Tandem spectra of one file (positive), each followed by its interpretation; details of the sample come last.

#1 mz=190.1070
intense [50-100%]: 190.1065 [C8H16NO4+ (precursor)],144.1019 [C7H14NO2+]. moderate [10-50%]: 172.0965 [C8H14NO3+],145.1013,113.9394,183.9803,154.9649,118.0882,173.1040,167.9729,125.0976,179.1028,173.1223,143.9930,115.1116 [C7H15O+]. faint [0-10%]: 162.0045,162.8228,86.9539,173.0857,131.1444.
The ion is C8H16NO4+. Class: Carboxylic acids and derivatives. Confidence 0.91. Eluted at 127 s.

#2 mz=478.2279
intense [50-100%]: 133.0496 [C5H9O4+],149.0969 [C10H13O+],209.1168 [C12H17O3+]. moderate [10-50%]: 115.0379 [C5H7O3+],103.0451,107.0508,137.0605 [C8H9O2+],150.0738,297.1120,209.0890,478.2329 [C21H36NO11+ (precursor)],259.0767 [C18H11O2+],315.1166,328.7104,285.1844 [C19H25O2+],157.0433,167.1021,191.0773,102.0546,245.1217,116.0423,152.0440,331.1261,459.2934,150.0990,191.1063 [C12H15O2+],223.0671,241.0676,265.0755,141.0881,149.0589 [C9H9O2+],121.0628,275.1259,261.1588,299.1456,233.1139.
The ion is C21H36NO11+. Confidence 0.99. Eluted at 159 s.

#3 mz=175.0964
intense [50-100%]: 175.0959 [C8H15O4+ (precursor)],157.0846 [C8H13O3+]. moderate [10-50%]: 158.0890,111.0825,140.0817,112.0840,139.0765 [C8H11O2+],129.0901 [C7H13O2+],125.0023. faint [0-10%]: 105.0689,157.9965,120.9185.
C8H15O4+; most likely C8H14O4 as [M+H]+. No structure assigned. Confidence 0.93. Eluted at 166 s.
Possible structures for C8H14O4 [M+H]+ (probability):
- Suberic acid, O=C(O)CCCCCCC(=O)O, p=0.29
- none of these, p=0.71

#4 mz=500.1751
intense [50-100%]: 181.0491 [C9H9O4+]. moderate [10-50%]: 343.1008 [C15H19O9+],199.0615 [C9H11O5+]. faint [0-10%]: 182.0550,325.0911 [C15H17O8+],183.0568,210.0445,265.1447,139.0483,140.0864,224.0034,326.1169,168.1059,243.1369,253.0784,344.1071,351.6639,283.0841,167.0691,344.0262,379.1412,140.0605,247.1115,479.3068,128.0419,155.0700,182.1622,459.1035,137.0676,171.0675,481.3894,151.0414,207.0560,177.0868,213.0458,313.0959.
C22H30NO12+; most likely C22H26O12 as [M+NH4]+. No structure assigned. Confidence 0.94. Eluted at 176 s.
Possible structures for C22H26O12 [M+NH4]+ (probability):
- 4-Hydroxy-2-methoxyphenol 1-O-(6-O-syringoyl)glucoside, COc1cc(O)ccc1OC1OC(COC(=O)c2cc(OC)c(O)c(OC)c2)C(O)C(O)C1O, p=0.23
- COc1cc(OC2OC(COC(=O)c3cc(OC)c(O)c(OC)c3)C(O)C(O)C2O)ccc1O, p=0.12
- none of these, p=0.65

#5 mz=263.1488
intense [50-100%]: 245.1379 [C12H21O5+],227.1284 [C12H19O4+]. moderate [10-50%]: 189.1126 [C9H17O4+],125.0942,171.1015 [C9H15O3+],246.1395,245.1747,96.0914,143.1069 [C8H15O2+]. faint [0-10%]: 91.0536 [C7H7+],120.0805,135.0765,156.0758,213.9260,83.0848 [C6H11+],190.1153,107.0841 [C8H11+],245.9722,207.1161,97.1001 [C7H13+],101.0570,247.1553,247.0991,114.1476,85.0698,98.1052,216.1970,109.0967,149.1362,248.8960,172.1066,151.1054,189.0383,228.1339,203.0876,229.8972.
C12H23O6+; most likely C12H22O6 as [M+H]+. No structure assigned. Confidence 0.94. Eluted at 187 s.

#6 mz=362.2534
intense [50-100%]: 326.2330 [C18H32NO4+]. moderate [10-50%]: 308.2207 [C18H30NO3+],327.2361,251.2004 [C16H27O2+],344.2414 [C18H34NO5+]. faint [0-10%]: 362.2514 [C18H36NO6+ (precursor)],137.0597 [C8H9O2+],76.0387 [C2H6NO2+],345.2421,121.0989,215.1774 [C16H23+],133.0641 [C9H9O+],233.1905 [C16H25O+],280.2336,296.2237 [C17H30NO3+],252.1995,327.1566,182.0550,328.2537,177.1239,181.0586,119.0846 [C9H11+],161.1330 [C12H17+],125.8381,203.1698,123.1164,326.2930,135.1173,272.2027,131.0824,133.9390,159.1230,173.1723,103.9775,334.0993,113.0606.
C18H36NO6+; most likely C18H35NO6 as [M+H]+. No structure assigned. Confidence 0.94. Eluted at 202 s.
Possible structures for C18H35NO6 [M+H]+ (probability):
- O=C(O)CNC(=O)CCCCCCCC(O)C(O)CCCCCCO (in silico), p=0.17
- none of these, p=0.83

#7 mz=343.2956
intense [50-100%]: 240.2326 [C15H30NO+]. moderate [10-50%]: 241.2358,343.2944 [C19H39N2O3+ (precursor)].
The ion is C19H39N2O3+. Confidence 1.00. Eluted at 288 s.

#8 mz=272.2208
intense [50-100%]: 90.0546 [C3H8NO2+]. moderate [10-50%]: 272.2212 [C15H30NO3+ (precursor)],255.2082,97.0996 [C7H13+],259.0835,108.0651 [C3H10NO3+],97.0624,109.0990,183.1753 [C12H23O+],166.1631,205.1810 [C11H25O3+],226.7881.
The ion is C15H30NO3+. Confidence 0.94. Eluted at 358 s.
Possible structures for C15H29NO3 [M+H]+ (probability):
- 2-(dodecanoylamino)propanoic acid, CCCCCCCCCCCC(=O)NC(C)C(=O)O, p=0.18
- N-Dodecanoyl-N-methylglycine, CCCCCCCCCCCC(=O)N(C)CC(=O)O, p=0.04
- none of these, p=0.78

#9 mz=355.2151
intense [50-100%]: 107.0700 [C4H11O3+]. moderate [10-50%]: 275.2578 [C16H35O3+],89.0601 [C4H9O2+],187.0279 [C4H11O6S+]. faint [0-10%]: 108.0733,331.2969,276.2587,107.0468,163.0771,339.2430,222.1245,213.2349,90.0625,275.2092,337.2285,267.0424,309.9843,321.2393,205.0390,291.1718,335.2491,188.0233,229.1748,337.2869,236.2038,320.2922,341.0799,173.0183,195.1247,200.1130,277.2577,242.0538,293.2107,313.2127,245.1908,332.2202.
The ion is C16H35O6S+. Another ion of the same compound would help confirm this. Confidence 0.92. Eluted at 366 s.

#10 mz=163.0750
intense [50-100%]: 163.0755 [C10H11O2+ (precursor)],105.0339 [C7H5O+]. moderate [10-50%]: 82.0966. faint [0-10%]: 155.9990,106.0412,77.0364,125.9898,133.8954,91.0499.
C10H11O2+; most likely C10H10O2 as [M+H]+. No structure assigned. Confidence 0.95. Eluted at 369 s.
Possible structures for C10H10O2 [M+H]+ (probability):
- Benzoylacetone, CC(=O)CC(=O)c1ccccc1, p=0.30
- 1-(7-methoxycyclohepta-1,3,4,6-tetraen-1-yl)ethanone, COC1=CC=C=CC=C1C(C)=O, p=0.10
- 3-methyl-2,4-benzodioxepine, CC1OC=c2ccccc2=CO1, p=0.08
- Allyl benzoate, C=CCOC(=O)c1ccccc1, p=0.07
- none of these, p=0.45

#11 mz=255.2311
intense [50-100%]: 237.2206 [C16H29O+],255.2326 [C16H31O2+ (precursor)],219.2107 [C16H27+]. moderate [10-50%]: 238.2289,139.1121 [C9H15O+],167.1424 [C11H19O+],95.0866 [C7H11+],111.0819,143.1008,185.1559,121.1031,199.1660,163.1456,125.0950 [C8H13O+],83.0851 [C6H11+],153.1265 [C10H17O+],177.1658,181.1579 [C12H21O+],135.1172 [C10H15+],149.1324,85.1003 [C6H13+],195.2099 [C14H27+],111.1147,171.1389 [C10H19O2+],109.0984,157.1205,113.1359,93.0716,164.1524,99.0763,97.0647 [C6H9O+],123.1256,137.1468,154.9874,113.1013,97.1009 [C7H13+].
The ion is C16H31O2+. Confidence 1.00. Eluted at 444 s.

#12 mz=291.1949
intense [50-100%]: 161.0599 [C10H9O2+ (*C(=O)C=Cc1ccc(OC)cc1)],179.0696 [C10H11O3+ (*OC(=O)C=Cc1ccc(OC)cc1)]. moderate [10-50%]: 162.0626,180.0733,133.0634 [C9H9O+ (*C=Cc1ccc(OC)cc1)]. faint [0-10%]: 265.8641,97.1016 [C7H13+],161.1381,183.1646,135.0711,113.1294,169.0249,163.1124,86.0463,157.0958,178.0642,118.0416,125.0388,78.9853,150.1674,180.9532,155.8996.
C18H26O3, seen as [M+H]+; assigned to Octinoxate, CCCCC(CC)COC(=O)C=Cc1ccc(OC)cc1. Confidence 0.97. Eluted at 446 s.
Possible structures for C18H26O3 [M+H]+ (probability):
- Octinoxate, CCCCC(CC)COC(=O)C=Cc1ccc(OC)cc1, p=0.97
- none of these, p=0.03

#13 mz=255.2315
intense [50-100%]: 237.2214 [C16H29O+],219.2104 [C16H27+]. moderate [10-50%]: 255.2328 [C16H31O2+ (precursor)],85.1014 [C6H13+],167.1416 [C11H19O+],111.0800 [C7H11O+],121.1008 [C9H13+],153.1276 [C10H17O+],163.1483,149.1317,135.1159 [C10H15+],157.1219 [C9H17O2+],97.1004 [C7H13+],181.1583 [C12H21O+],109.1007 [C8H13+],238.2225,139.1118 [C9H15O+],83.0841 [C6H11+],115.0770,125.0944,125.1311 [C9H17+],81.0699 [C6H9+],220.2150,93.0706 [C7H9+],185.1562. faint [0-10%]: 199.1672,107.0862 [C8H11+],213.1842 [C13H25O2+],154.1310,113.1334 [C8H17+],171.1345,141.1627 [C10H21+],101.0583 [C5H9O2+],111.1165 [C8H15+],129.0904 [C7H13O2+],95.0868 [C7H11+].
The ion is C16H31O2+. Confidence 1.00. Eluted at 447 s.

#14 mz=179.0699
intense [50-100%]: 161.0595 [C10H9O2+]. moderate [10-50%]: 179.0700 [C10H11O3+ (precursor)],162.0687,151.9264. faint [0-10%]: 97.9575,133.0639 [C9H9O+],103.0491,137.0630,160.1503,162.1338,139.0179,161.1354.
The ion is C10H11O3+. Possibly formed in the source. Confidence 1.00. Eluted at 448 s.

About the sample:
Source: Homo sapiens
Acquired on: maXis
Study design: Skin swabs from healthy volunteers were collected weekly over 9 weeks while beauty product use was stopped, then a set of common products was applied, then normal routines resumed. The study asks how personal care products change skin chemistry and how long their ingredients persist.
Time: week 8.5
Material: skin swab, Face
Method: C18 positive ESI, maXis Q-TOF
Clinical group: healthy
Treatment: personal products resumed
Study: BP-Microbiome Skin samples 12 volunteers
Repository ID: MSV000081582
